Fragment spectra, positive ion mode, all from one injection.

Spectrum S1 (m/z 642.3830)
70.065	666	C4H8N+
72.081	94	C4H10N+
74.060	300	C3H8NO+
84.045	267	C4H6NO+
86.097	999	C5H12N+
91.891	78
101.071	349	C4H9N2O+
116.071	80	C5H10NO2+
120.081	152	C8H10N+
129.066	104	C5H9N2O2+
129.102	97	C6H13N2O+
136.076	106	C8H10NO+
187.108	881	C8H15N2O3+
196.145	264	C10H18N3O+
197.129	348	C10H17N2O2+
214.155	265	C10H20N3O2+
215.139	98	C10H19N2O3+
224.139	83	C11H18N3O2+
225.123	248	C11H17N2O3+
242.150	475	C11H20N3O3+
300.191	84	C14H26N3O4+
307.177	163	C15H23N4O3+
308.161	128	C15H22N3O4+
325.187	459
326.171	156	C15H24N3O5+
343.198	259	C15H27N4O5+
393.251	85	C20H33N4O4+
438.271	180
Annotation: Ion C29H52N7O9+, likely [M+H]+ of C29H51N7O9; structure open. Class: Carboxylic acids and derivatives. Estimated probability 0.98. RT 166 s.

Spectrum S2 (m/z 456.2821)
70.065	623	C4H8N+
72.081	53	C4H10N+
84.081	64	C5H10N+
86.096	302	C5H12N+
116.071	34
138.091	43	C8H12NO+
155.118	49	C8H15N2O+
156.077	69	C6H10N3O2+
170.096	72	C12H12N+
180.102	106	C10H14NO2+
183.113	84	C9H15N2O2+
200.140	231	C9H18N3O2+
212.107	58	C14H14NO+
228.134	62	C10H18N3O3+
229.155	999	C11H21N2O3+
230.158	129
294.160	616	C18H20N3O+
295.164	116
303.170	46
Annotation: Ion C21H38N5O6+, likely [M+H]+ of C21H37N5O6; structure open. Class: Polypeptides. Estimated probability 0.93. RT 166 s.

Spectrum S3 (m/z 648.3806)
69.034	135	C4H5O+
73.029	53	C3H5O2+
83.049	76	C5H7O+
87.044	372	C4H7O2+
89.060	999	C4H9O2+
90.063	43
99.044	300	C5H7O2+
111.044	152	C6H7O2+
125.060	76	C7H9O2+
129.055	48	C6H9O3+
131.071	57	C6H11O3+
133.086	522	C6H13O3+
137.060	34
155.070	146	C8H11O3+
173.081	52	C8H13O4+
177.112	92	C8H17O4+
Annotation: Ion C28H58NO15+, likely [M+NH4]+ of C28H54O15; structure open. Estimated probability 0.96. RT 167 s.
Possible structures for C28H54O15 [M+NH4]+ (probability): OCCOCCOCCOCCOCCOCCOC1COC2C(OCCOCCOCCOCCOCCO)COC12 (in silico) (0.14); something else (0.86)

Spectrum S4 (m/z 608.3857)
70.066	52
72.081	79
84.045	60
84.081	36
86.097	223
87.044	159	C4H7O2+
89.060	999	C4H9O2+
90.063	39
120.081	92
133.086	553	C6H13O3+
134.090	36
136.076	42
144.066	79
161.092	61
177.112	96	C8H17O4+
233.165	44
261.160	33
Annotation: Ion formula C26H58NO14+; adduct and structure open. Class: Organooxygen compounds. Estimated probability 1.00. RT 169 s.

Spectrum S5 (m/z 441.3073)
70.065	999	C4H8N+
71.069	34
72.081	209	C4H10N+
84.045	32
84.081	93	C5H10N+
86.097	691	C5H12N+
89.060	40
116.071	81	C5H10NO2+
120.081	351	C8H10N+
129.102	34
136.076	49	C8H10NO+
166.087	33
182.082	46	C9H12NO3+
183.149	41	C10H19N2O+
185.166	118	C10H21N2O+
199.181	172	C11H23N2O+
206.118	89	C12H16NO2+
211.144	34
213.160	74	C11H21N2O2+
215.139	747	C10H19N2O3+
216.143	81
217.155	35
227.176	107	C12H23N2O2+
229.155	716	C11H21N2O3+
230.158	85
233.165	95	C14H21N2O+
Annotation: Ion C22H41N4O5+, likely [M+H]+ of C22H40N4O5; structure open. Estimated probability 0.98. RT 169 s.

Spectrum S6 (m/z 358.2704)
60.081	126	C3H10N+
69.070	44	C5H9+
70.065	131	C4H8N+
84.081	62	C5H10N+
86.097	999	C5H12N+
87.100	50
89.060	42
98.021	39
132.102	31
149.071	76	C8H9N2O+
159.092	48	C10H11N2+
168.048	59
180.066	48	C9H10NO3+
188.069	193
199.181	415	C11H23N2O+
200.185	48
211.106	391
212.109	37
227.175	131	C12H23N2O2+
245.186	56	C12H25N2O3+
263.139	136
Annotation: Ion C18H36N3O4+, likely [M+H]+ of C18H35N3O4; structure open. Estimated probability 0.95. RT 170 s.

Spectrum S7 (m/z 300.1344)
241.097	87	C14H13N2O2+ loss of C2H5NO
255.113	32
267.100	71
280.108	40
282.124	999	C16H16N3O2+ loss of H2O
283.108	39
283.127	180
300.134	73	precursor
Annotation: Ion formula C16H18N3O3+; adduct and structure open. Estimated probability 0.99. RT 175 s.

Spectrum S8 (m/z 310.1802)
56.050	84	C3H6N+
58.066	90	C3H8N+
84.081	118	C5H10N+
86.097	44	C5H12N+
91.054	103	C7H7+
104.053	136
120.081	92	C8H10N+
124.076	999	C7H10NO+
138.092	161	C8H12NO+
166.087	300	C9H12NO2+
178.078	120	C14H10+•
179.081	86
180.102	148	C10H14NO2+
181.024	111
191.086	135	C15H11+
192.089	42
194.118	39
219.117	321	C17H15+ loss of C3H9NO2
220.120	51
234.112	130
248.129	68
264.175	310	C19H22N+ loss of CH2O2
265.179	71
276.123	97
292.169	169
293.172	73
294.133	223
310.180	298	precursor
Annotation: Ion formula C20H24NO2+; adduct and structure open. Estimated probability 0.99. RT 176 s.

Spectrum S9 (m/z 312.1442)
110.060	43	C6H8NO+
124.076	999	C7H10NO+
125.079	85
126.092	48	C7H12NO+
138.092	175	C8H12NO+
166.086	305	C9H12NO2+
184.097	30
194.118	41	C11H16NO2+
206.118	48	C12H16NO2+
234.113	132	C13H16NO3+ loss of C2H6O3
248.128	62	C14H18NO3+ loss of CH2O2 + H2O
249.182	38
276.123	88	C15H18NO4+ loss of 2 H2O
294.134	217	C15H20NO5+ loss of H2O
312.144	225	precursor
Annotation: Ion formula C15H22NO6+; adduct and structure open. Estimated probability 0.99. RT 179 s.

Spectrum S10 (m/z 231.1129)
162.091	179	C10H12NO+ loss of C3H3NO
172.076	54	C11H10NO+ loss of C2H5NO
188.095	35
189.103	999	C11H13N2O+ loss of C2H2O
190.087	38
190.106	109
214.087	35
231.113	222	precursor
Annotation: Ion formula C13H15N2O2+; adduct and structure open. Estimated probability 1.00. RT 180 s.

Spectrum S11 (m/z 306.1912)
81.070	147	C6H9+
93.070	160	C7H9+
95.086	193	C7H11+
97.065	137	C6H9O+
109.065	131	C7H9O+
121.065	479	C8H9O+
124.076	370
139.076	162	C8H11O2+
147.117	258	C11H15+
161.133	142	C12H17+
164.071	610	C9H10NO2+
166.086	145	C9H12NO2+
175.112	238	C12H15O+
182.082	208
189.128	156	C13H17O+
191.118	202
193.123	364	C12H17O2+
199.112	195
207.138	240	C13H19O2+ loss of CH9NO4
211.133	745	C12H19O3+ loss of C2H9NO3
217.122	805	C14H17O2+ loss of H11NO4
218.126	122
231.113	180
235.133	999	C14H19O3+ loss of H9NO3
236.136	187
253.144	994	C14H21O4+ loss of 2 H2O + NH3
254.147	131
271.154	515	C14H23O5+ loss of H2O + NH3
Annotation: Ion formula C14H28NO6+; adduct and structure open. Estimated probability 1.00. RT 181 s.

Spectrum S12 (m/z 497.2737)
70.065	72	C4H8N+
72.081	26
86.097	35	C5H12N+
120.081	65	C8H10N+
133.086	26
138.053	243	C5H9NNaO2+
154.084	27
188.069	111	C9H11NNaO2+
198.053	143	C10H9NNaO2+
251.137	83	C11H20N2NaO3+
285.121	44	C14H18N2NaO3+
287.137	722	C14H20N2NaO3+
288.140	94
384.190	800	C19H27N3NaO4+
385.193	172
497.274	999	precursor
Annotation: Ion C25H38N4NaO5+, likely [M+Na]+ of C25H38N4O5; structure open. Class: Polypeptides. Estimated probability 0.99. RT 184 s.
Possible structures for C25H38N4O5 [M+Na]+ (probability): CCC(C)C(NC(=O)C1CCCN1C(=O)C(Cc1ccccc1)NC(=O)C(N)C(C)C)C(=O)O (in silico) (0.07); CC(C)CC(NC(=O)C1CCCN1C(=O)C(Cc1ccccc1)NC(=O)C(N)C(C)C)C(=O)O (in silico) (0.06); something else (0.87)

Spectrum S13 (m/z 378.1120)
72.081	597	C4H10N+
73.084	31
89.060	42
120.081	999	C8H10N+
121.084	66
132.102	271	C6H14NO2+
138.092	101	C8H12NO+
149.071	52	C8H9N2O+
166.087	66	C9H12NO2+
219.149	586
220.153	72
247.144	183	C14H19N2O2+
279.170	95
280.108	163	C16H14N3O2+ loss of CH6O3S
281.116	308	C16H15N3O2+•
282.119	50
296.139	351	C17H18N3O2+ loss of H2O3S
297.143	75
360.101	418	C17H18N3O4S+ loss of H2O
361.105	88
378.112	195	precursor
Annotation: Tentative composition C17H20N3O5S+. Estimated probability 0.60. RT 185 s.

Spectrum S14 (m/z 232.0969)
91.054	193	C7H7+
158.097	181	C11H12N+ loss of C2H2O3
186.092	999	C12H12NO+ loss of CH2O2
187.095	127
232.097	46	precursor
Annotation: Ion C13H14NO3+, likely [M+H]+ of C13H13NO3; structure open. Estimated probability 0.89. RT 185 s.

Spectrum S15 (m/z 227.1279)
55.018	100	C3H3O+
67.055	55	C5H7+
69.070	75	C5H9+
81.070	68	C6H9+
85.065	99	C5H9O+
93.070	80	C7H9+
95.086	125	C7H11+
97.065	124	C6H9O+
99.044	52	C5H7O2+
105.070	85	C8H9+
107.086	357	C8H11+
109.065	71	C7H9O+
113.060	57	C6H9O2+
121.065	43	C8H9O+
121.101	117	C9H13+
123.081	107	C8H11O+
135.117	73	C10H15+ loss of C2H4O4
145.101	96	C11H13+ loss of CH6O4
147.117	101	C11H15+ loss of CH4O4
151.076	121	C9H11O2+ loss of C3H8O2
163.112	274	C11H15O+ loss of CH2O2 + H2O
167.107	84	C10H15O2+ loss of C2H4O2
169.086	999	C9H13O3+ loss of C3H6O
170.089	105
181.123	107	C11H17O2+ loss of CH2O2
191.107	78	C12H15O2+ loss of 2 H2O
209.118	60	C12H17O3+ loss of H2O
227.128	61	precursor
Annotation: Ion formula C12H19O4+; adduct and structure open. Estimated probability 1.00. RT 187 s.

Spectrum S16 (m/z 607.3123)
86.096	39
89.060	77
133.086	50
180.102	80	C10H14NO2+
299.139	49	C17H19N2O3+
330.158	69
331.165	123	C18H23N2O4+
346.192	31
358.153	202	C19H22N2O5+•
359.160	999	C19H23N2O5+
360.164	225
464.219	66	C26H30N3O5+
465.224	41
482.229	170	C26H32N3O6+
483.233	62
Annotation: Ion C33H43N4O7+, likely [M+H]+ of C33H42N4O7; structure open. Class: Tetrapyrroles and derivatives. Estimated probability 0.90. RT 192 s.

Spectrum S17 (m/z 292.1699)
58.066	304	C3H8N+
84.081	697	C5H10N+
85.084	35
91.054	229	C7H7+
178.078	81	C14H10+•
191.086	77	C15H11+
203.086	70	C16H11+ loss of C4H11NO
204.094	29
219.081	42	C16H11O+ loss of C4H11N
219.117	215	C17H15+ loss of C3H7NO
220.120	44
228.093	25
229.101	442	C18H13+ loss of C2H9NO
230.104	84
231.117	26
232.088	27
247.112	176	C18H15O+ loss of C2H7N
248.115	39
274.159	104	C20H20N+ loss of H2O
275.162	25
292.169	999	precursor
Annotation: Ion C20H22NO+, likely [M+H]+ of C20H21NO; structure open. Class: Dibenzocycloheptenes. Estimated probability 0.91. RT 199 s.
Possible structures for C20H21NO [M+H]+ (probability): CN(C)CCC=C1c2ccccc2C2OC2c2ccccc21 (0.24); CN(C)CCC=C1c2ccccc2CC(=O)c2ccccc21 (in silico) (0.14); something else (0.62)

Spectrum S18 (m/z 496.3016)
86.097	132	C5H12N+
104.107	162	C5H14NO+
124.076	30
125.000	50	C2H6O4P+
180.102	138	C10H14NO2+
184.074	999	C5H15NO4P+
185.077	41
303.171	49
Annotation: Lipid PC 15:0 (C23H46NO8P, [M+H]+); chains and positions are not fixed. Estimated probability 0.93. RT 202 s.

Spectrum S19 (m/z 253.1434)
81.070	106	C6H9+
93.070	87	C7H9+
95.086	42	C7H11+
105.070	174	C8H9+
107.086	163	C8H11+
109.065	66	C7H9O+
119.086	66	C9H11+
121.065	77	C8H9O+
121.101	129	C9H13+
123.081	45	C8H11O+
123.117	261	C9H15+
127.076	34
139.076	54	C8H11O2+
147.117	886	C11H15+
148.120	108
165.128	999	C11H17O+ loss of C3H4O3
166.086	52
166.131	119
175.112	46	C12H15O+ loss of C2H6O3
183.138	152	C11H19O2+ loss of C3H2O2
189.128	52	C13H17O+ loss of CH2O2 + H2O
193.123	152	C12H17O2+ loss of C2H4O2
207.138	45	C13H19O2+ loss of CH2O2
208.097	61
217.123	56	C14H17O2+ loss of 2 H2O
229.144	162
235.133	85	C14H19O3+ loss of H2O
253.144	43	precursor
Annotation: Ion formula C14H21O4+; adduct and structure open. Estimated probability 0.99. RT 203 s.

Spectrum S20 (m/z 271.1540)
81.070	96	C6H9+
86.097	64
93.070	94	C7H9+
95.086	61	C7H11+
105.070	125	C8H9+
107.086	135	C8H11+
109.101	88	C8H13+
119.086	61	C9H11+
121.065	100	C8H9O+
121.101	72	C9H13+
123.081	61	C8H11O+
123.117	179	C9H15+
135.081	76	C9H11O+
147.117	742	C11H15+
148.120	81
149.133	69	C11H17+
165.128	999	C11H17O+
166.131	126
175.112	68	C12H15O+ loss of C2H8O4
183.138	207	C11H19O2+ loss of C3H4O3
189.128	60	C13H17O+ loss of CH6O4
193.123	188	C12H17O2+ loss of C2H6O3
207.138	75	C13H19O2+ loss of CH2O2 + H2O
217.123	137	C14H17O2+ loss of 3 H2O
225.102	88
229.144	486	C12H21O4+ loss of C2H2O
235.133	194	C14H19O3+ loss of 2 H2O
253.144	199	C14H21O4+ loss of H2O
Annotation: Ion formula C14H23O5+; adduct and structure open. Estimated probability 1.00. RT 203 s.

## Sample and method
Source: Homo sapiens
Mass spectrometer: Q Exactive
Study design: The design supports comparisons over treatment time and between disease groups.
Preparation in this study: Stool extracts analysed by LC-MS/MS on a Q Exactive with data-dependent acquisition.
Time: week 6
Clinical group: Crohn's disease
Material: feces
Study: Untargeted Metabolomics Samples UCSD
Keywords: untargeted metabolomics, LCMS
